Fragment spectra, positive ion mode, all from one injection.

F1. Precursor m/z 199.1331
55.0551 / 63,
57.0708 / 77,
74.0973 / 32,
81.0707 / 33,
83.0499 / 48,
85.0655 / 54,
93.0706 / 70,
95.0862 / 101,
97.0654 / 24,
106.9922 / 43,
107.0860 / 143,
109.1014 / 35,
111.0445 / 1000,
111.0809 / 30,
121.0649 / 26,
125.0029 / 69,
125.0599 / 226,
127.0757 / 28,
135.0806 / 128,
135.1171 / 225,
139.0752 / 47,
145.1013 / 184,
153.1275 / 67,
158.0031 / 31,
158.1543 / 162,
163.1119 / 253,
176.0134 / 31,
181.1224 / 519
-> Ion formula C11H19O3+; adduct and structure open. Estimated probability 1.00. Retention time: 178 s.

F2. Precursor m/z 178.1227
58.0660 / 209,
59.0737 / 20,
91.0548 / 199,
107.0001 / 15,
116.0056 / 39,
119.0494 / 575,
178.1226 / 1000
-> Ion formula C11H16NO+; adduct and structure open. Likely class: Benzene and substituted derivatives. Estimated probability 1.00. Retention time: 178 s.
Candidates for C11H16NO [M]+, with the chance of each: (3-formylphenyl)methyl-trimethylazanium, C[N+](C)(C)Cc1cccc(C=O)c1 (0.34) | (2-formylphenyl)methyl-trimethylazanium, C[N+](C)(C)Cc1ccccc1C=O (0.27) | trimethyl(phenacyl)azanium, C[N+](C)(C)CC(=O)c1ccccc1 (0.16) | (4-formylphenyl)methyl-trimethylazanium, C[N+](C)(C)Cc1ccc(C=O)cc1 (0.04) | other (0.19)

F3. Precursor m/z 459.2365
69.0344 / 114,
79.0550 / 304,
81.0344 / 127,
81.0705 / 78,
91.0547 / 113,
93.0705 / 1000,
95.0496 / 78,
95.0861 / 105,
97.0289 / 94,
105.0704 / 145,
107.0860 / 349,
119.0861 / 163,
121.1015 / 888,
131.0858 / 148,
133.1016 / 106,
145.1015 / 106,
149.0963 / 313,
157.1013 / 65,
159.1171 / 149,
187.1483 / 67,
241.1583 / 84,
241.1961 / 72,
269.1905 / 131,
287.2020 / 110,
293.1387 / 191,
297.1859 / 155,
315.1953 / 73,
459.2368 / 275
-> Ion formula C26H35O7+; adduct and structure open. Estimated probability 0.96. Retention time: 190 s.

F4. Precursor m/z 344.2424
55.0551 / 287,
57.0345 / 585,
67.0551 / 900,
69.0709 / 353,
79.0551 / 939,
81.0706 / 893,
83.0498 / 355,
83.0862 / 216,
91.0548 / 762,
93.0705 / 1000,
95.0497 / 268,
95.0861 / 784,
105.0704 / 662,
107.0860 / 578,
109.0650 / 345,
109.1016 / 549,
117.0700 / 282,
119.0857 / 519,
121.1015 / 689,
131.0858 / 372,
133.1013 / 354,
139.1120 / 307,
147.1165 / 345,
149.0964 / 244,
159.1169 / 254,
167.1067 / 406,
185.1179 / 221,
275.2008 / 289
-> C18H34NO5+; most likely C18H30O5 as [M+NH4]+. No structure assigned. Estimated probability 0.97. Retention time: 190 s.

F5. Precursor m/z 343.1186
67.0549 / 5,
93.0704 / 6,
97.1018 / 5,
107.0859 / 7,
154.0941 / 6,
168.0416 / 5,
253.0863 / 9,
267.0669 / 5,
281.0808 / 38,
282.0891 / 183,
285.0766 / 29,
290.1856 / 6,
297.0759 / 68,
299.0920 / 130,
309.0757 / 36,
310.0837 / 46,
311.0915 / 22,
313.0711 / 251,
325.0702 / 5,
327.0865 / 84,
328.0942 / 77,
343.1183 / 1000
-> [M+H]+ of C19H18O6: Scutellarein tetramethyl ether, COc1ccc(-c2cc(=O)c3c(OC)c(OC)c(OC)cc3o2)cc1, or an isomer much like it. Likely class: Flavonoids. Estimated probability 0.98. Retention time: 193 s.
Candidates for C19H18O6 [M+H]+, with the chance of each: Scutellarein tetramethyl ether, COc1ccc(-c2cc(=O)c3c(OC)c(OC)c(OC)cc3o2)cc1 (0.40) | 2-(4-hydroxy-3-methylphenyl)-5,6,7-trimethoxychromen-4-one, COc1cc2oc(-c3ccc(O)c(C)c3)cc(=O)c2c(OC)c1OC (0.03) | other (0.57)

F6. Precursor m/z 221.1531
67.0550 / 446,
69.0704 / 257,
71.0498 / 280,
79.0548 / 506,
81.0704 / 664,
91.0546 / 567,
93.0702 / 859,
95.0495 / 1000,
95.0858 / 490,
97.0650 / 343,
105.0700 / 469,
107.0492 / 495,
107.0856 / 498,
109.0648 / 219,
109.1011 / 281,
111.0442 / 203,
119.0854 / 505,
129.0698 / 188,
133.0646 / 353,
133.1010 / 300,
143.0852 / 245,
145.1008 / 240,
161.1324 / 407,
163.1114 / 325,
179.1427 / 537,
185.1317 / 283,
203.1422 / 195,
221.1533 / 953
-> Ion formula C14H21O2+; adduct and structure open. Estimated probability 1.00. Retention time: 195 s.

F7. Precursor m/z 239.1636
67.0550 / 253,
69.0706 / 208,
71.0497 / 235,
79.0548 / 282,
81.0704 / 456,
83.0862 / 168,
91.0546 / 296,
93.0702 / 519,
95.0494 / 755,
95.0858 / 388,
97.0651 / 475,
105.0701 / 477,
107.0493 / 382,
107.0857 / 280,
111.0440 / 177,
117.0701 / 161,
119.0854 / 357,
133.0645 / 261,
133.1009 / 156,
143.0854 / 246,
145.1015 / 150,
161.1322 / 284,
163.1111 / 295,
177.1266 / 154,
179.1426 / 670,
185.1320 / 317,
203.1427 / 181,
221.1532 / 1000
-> Ion formula C14H23O3+; adduct and structure open. Estimated probability 0.99. Retention time: 196 s.

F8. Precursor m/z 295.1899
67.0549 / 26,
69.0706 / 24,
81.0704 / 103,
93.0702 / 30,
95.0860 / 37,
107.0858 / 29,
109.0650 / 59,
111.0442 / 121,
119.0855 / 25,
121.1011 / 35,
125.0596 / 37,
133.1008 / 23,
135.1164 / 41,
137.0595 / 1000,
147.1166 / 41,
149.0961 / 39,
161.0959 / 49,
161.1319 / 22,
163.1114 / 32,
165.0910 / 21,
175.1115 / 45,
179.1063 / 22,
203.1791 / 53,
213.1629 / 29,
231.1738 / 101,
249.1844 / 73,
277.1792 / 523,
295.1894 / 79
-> Ion formula C17H27O4+; adduct and structure open. Estimated probability 0.99. Retention time: 197 s.

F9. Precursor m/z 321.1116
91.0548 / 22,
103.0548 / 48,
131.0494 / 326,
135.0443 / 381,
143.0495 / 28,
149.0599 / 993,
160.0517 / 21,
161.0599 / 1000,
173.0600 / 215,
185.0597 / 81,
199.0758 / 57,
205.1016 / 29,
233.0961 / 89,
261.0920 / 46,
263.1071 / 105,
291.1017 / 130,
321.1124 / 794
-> Ion formula C20H17O4+; adduct and structure open. Estimated probability 0.99. Retention time: 197 s.

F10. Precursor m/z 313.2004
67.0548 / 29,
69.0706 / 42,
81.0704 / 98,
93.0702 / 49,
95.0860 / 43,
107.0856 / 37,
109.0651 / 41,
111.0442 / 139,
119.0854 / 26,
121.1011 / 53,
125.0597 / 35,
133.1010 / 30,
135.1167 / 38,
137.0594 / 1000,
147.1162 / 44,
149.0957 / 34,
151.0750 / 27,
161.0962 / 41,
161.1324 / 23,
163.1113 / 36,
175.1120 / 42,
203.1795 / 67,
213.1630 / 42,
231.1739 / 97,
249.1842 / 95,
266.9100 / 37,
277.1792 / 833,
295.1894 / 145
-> Ion formula C17H29O5+; adduct and structure open. Estimated probability 0.99. Retention time: 198 s.

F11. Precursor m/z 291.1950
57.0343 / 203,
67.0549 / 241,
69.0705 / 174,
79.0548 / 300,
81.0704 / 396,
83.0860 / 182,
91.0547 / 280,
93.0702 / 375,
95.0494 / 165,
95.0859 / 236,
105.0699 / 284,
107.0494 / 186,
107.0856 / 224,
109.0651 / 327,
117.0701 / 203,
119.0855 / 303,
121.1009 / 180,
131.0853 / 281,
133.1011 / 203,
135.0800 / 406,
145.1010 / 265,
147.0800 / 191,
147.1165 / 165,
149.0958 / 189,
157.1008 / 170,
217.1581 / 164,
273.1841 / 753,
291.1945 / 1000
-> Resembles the [M+H-2H2O]+ spectrum of FA 18:2;O3 (m/z 293.2111); the precursor differs by -H2. That gives C18H27O3+. The scaffold is a hypothesis. Retention time: 198 s.

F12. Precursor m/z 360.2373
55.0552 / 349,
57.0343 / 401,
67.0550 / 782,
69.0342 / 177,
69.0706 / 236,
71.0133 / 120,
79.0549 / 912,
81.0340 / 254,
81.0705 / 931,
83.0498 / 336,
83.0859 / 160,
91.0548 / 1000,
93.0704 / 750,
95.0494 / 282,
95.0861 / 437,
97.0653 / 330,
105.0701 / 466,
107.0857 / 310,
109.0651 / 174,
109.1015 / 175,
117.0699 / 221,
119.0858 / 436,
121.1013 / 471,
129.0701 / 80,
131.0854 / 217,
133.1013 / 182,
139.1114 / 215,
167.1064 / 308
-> C18H34NO6+; most likely C18H30O6 as [M+NH4]+. No structure assigned. Estimated probability 0.98. Retention time: 199 s.

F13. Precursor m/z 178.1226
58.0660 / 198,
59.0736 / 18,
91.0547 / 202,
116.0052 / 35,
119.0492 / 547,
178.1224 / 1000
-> Ion formula C11H16NO+; adduct and structure open. Likely class: Benzene and substituted derivatives. Estimated probability 1.00. Retention time: 199 s.
Candidates for C11H16NO [M]+, with the chance of each: (3-formylphenyl)methyl-trimethylazanium, C[N+](C)(C)Cc1cccc(C=O)c1 (0.34) | (2-formylphenyl)methyl-trimethylazanium, C[N+](C)(C)Cc1ccccc1C=O (0.27) | trimethyl(phenacyl)azanium, C[N+](C)(C)CC(=O)c1ccccc1 (0.16) | (4-formylphenyl)methyl-trimethylazanium, C[N+](C)(C)Cc1ccc(C=O)cc1 (0.04) | other (0.19)

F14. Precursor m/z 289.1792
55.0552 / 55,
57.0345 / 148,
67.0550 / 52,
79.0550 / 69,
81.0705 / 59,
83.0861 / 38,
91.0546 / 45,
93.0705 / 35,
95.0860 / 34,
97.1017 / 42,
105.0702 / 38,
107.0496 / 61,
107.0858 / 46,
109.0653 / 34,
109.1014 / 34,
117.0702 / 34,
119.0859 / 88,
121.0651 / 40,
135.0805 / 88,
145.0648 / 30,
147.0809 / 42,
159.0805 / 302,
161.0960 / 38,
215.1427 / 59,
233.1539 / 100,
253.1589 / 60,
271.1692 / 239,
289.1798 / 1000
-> Ion formula C18H25O3+; adduct and structure open. Possibly formed in the source. Estimated probability 1.00. Retention time: 202 s.

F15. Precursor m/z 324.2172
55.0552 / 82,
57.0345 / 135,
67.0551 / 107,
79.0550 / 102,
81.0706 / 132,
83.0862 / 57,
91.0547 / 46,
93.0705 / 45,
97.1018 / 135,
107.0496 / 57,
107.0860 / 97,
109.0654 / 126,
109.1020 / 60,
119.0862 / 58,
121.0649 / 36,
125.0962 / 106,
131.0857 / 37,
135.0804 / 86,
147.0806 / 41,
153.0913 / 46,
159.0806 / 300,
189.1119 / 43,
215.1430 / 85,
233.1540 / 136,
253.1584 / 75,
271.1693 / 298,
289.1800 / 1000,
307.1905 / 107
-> Ion formula C18H30NO4+; adduct and structure open. Estimated probability 1.00. Retention time: 202 s.

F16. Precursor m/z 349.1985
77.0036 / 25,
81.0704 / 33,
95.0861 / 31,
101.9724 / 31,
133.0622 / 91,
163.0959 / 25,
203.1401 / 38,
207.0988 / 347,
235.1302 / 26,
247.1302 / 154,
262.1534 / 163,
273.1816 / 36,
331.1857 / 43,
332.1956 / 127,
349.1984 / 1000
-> C18H30NaO5+; most likely C18H30O5 as [M+Na]+. No structure assigned. Estimated probability 0.94. Retention time: 203 s.

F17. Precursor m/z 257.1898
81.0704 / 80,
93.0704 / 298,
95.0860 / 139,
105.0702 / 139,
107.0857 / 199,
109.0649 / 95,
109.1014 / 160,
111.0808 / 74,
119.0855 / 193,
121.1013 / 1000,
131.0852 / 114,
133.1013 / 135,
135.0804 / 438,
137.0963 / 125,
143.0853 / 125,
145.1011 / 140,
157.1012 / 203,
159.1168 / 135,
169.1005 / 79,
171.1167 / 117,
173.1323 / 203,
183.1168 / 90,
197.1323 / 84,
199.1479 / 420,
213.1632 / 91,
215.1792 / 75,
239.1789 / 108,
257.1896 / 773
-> Ion formula C18H25O+; adduct and structure open. Likely class: Prenol lipids. Estimated probability 1.00. Retention time: 205 s.

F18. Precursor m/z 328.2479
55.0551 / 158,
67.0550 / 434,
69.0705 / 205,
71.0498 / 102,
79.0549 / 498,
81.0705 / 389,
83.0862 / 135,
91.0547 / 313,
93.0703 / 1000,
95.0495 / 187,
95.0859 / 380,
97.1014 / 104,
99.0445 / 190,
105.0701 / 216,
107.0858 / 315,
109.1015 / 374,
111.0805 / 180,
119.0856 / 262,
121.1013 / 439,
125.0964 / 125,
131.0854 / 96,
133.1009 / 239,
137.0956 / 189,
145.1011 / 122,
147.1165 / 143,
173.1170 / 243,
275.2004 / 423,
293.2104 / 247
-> C18H34NO4+; most likely C18H30O4 as [M+NH4]+. No structure assigned. Estimated probability 0.96. Retention time: 208 s.

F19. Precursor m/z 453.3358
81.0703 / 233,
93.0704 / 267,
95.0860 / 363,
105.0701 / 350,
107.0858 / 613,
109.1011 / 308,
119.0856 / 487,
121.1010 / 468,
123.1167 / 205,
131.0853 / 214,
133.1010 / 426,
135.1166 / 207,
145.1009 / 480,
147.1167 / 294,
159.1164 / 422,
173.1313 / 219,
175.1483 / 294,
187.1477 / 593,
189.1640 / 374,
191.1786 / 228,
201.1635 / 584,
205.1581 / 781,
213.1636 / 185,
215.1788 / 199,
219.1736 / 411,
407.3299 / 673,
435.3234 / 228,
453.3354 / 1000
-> Ion formula C30H45O3+; adduct and structure open. Likely class: Prenol lipids. Estimated probability 0.99. Retention time: 214 s.

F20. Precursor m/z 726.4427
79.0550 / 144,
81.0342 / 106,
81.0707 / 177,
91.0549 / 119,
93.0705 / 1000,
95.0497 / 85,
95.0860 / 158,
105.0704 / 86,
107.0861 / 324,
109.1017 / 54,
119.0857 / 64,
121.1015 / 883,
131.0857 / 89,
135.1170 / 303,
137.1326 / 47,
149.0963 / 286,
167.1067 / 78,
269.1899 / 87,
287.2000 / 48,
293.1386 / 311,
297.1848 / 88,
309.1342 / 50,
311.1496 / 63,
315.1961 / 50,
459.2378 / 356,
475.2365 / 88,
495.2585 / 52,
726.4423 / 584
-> C38H64NO12+; most likely C38H60O12 as [M+NH4]+. No structure assigned. Estimated probability 0.95. Retention time: 215 s.

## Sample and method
Source: Ichnocarpus frutescens
Mass spectrometer: Q Exactive
Study design: A toy ecometabolomics dataset of leaf extracts from many tropical plant species, each species sampled once or twice. It was built for a workshop on synthesising plant metabolomics with biodiversity and ecology. There is no treatment contrast.
Method: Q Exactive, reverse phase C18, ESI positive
Material: leaves
Extract: ethyl acetate (100%)
Project: sdiv ecometabolomics toydataset
